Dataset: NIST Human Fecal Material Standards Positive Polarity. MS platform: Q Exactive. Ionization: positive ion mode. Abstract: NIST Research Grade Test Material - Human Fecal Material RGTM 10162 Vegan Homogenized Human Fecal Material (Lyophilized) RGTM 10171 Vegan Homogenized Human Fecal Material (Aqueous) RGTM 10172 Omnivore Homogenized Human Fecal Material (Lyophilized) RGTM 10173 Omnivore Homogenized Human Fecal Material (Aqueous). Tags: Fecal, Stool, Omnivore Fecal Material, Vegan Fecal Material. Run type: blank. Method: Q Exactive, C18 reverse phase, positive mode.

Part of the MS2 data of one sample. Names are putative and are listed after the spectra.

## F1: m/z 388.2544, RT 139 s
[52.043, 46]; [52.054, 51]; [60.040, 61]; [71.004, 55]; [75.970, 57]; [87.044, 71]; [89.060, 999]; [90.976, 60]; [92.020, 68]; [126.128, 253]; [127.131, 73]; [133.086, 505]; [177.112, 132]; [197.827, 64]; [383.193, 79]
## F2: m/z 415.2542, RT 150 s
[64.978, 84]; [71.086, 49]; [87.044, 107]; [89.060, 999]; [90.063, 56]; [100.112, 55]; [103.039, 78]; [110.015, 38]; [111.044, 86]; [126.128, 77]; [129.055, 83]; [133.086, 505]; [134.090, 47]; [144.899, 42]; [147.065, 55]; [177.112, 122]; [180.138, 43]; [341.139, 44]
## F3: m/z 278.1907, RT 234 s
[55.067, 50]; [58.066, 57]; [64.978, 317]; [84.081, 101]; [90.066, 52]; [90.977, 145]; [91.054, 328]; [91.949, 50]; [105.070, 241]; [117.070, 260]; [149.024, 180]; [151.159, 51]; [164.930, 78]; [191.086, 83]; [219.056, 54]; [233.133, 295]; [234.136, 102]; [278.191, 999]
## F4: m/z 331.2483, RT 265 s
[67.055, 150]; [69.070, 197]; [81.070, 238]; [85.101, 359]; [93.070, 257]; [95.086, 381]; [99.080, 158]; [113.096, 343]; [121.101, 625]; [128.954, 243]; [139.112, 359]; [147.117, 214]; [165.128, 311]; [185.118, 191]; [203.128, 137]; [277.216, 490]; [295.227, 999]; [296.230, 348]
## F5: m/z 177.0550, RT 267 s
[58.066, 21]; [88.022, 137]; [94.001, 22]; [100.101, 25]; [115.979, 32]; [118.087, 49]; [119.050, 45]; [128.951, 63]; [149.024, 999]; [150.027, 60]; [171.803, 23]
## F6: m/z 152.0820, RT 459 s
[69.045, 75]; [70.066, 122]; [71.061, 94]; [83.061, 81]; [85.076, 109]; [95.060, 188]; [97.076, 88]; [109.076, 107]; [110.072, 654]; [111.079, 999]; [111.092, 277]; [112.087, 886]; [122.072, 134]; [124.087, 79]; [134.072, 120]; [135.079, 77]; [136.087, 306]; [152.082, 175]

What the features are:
F1 (388.2544): Composition C16H38NO9+; not identified further. Class: Organooxygen compounds.
F2 (415.2542): [M+H]+ of C18H38O10: Nonaethylene glycol, OCCOCCOCCOCCOCCOCCOCCOCCOCCO.
Possible structures for C18H38O10 [M+H]+ (probability): Nonaethylene glycol, OCCOCCOCCOCCOCCOCCOCCOCCOCCO 0.92; not listed 0.08
F3 (278.1907): Composition C20H24N+; not identified further. Class: Dibenzocycloheptenes. (p = 1.00)
F4 (331.2483): C18H35O5+; most likely C18H34O5 as [M+H]+. No structure assigned. (p = 0.96)
F5 (177.0550): Composition C10H9O3+; not identified further. Possibly formed in the source.
F6 (152.0820): Composition C7H10N3O+; not identified further.
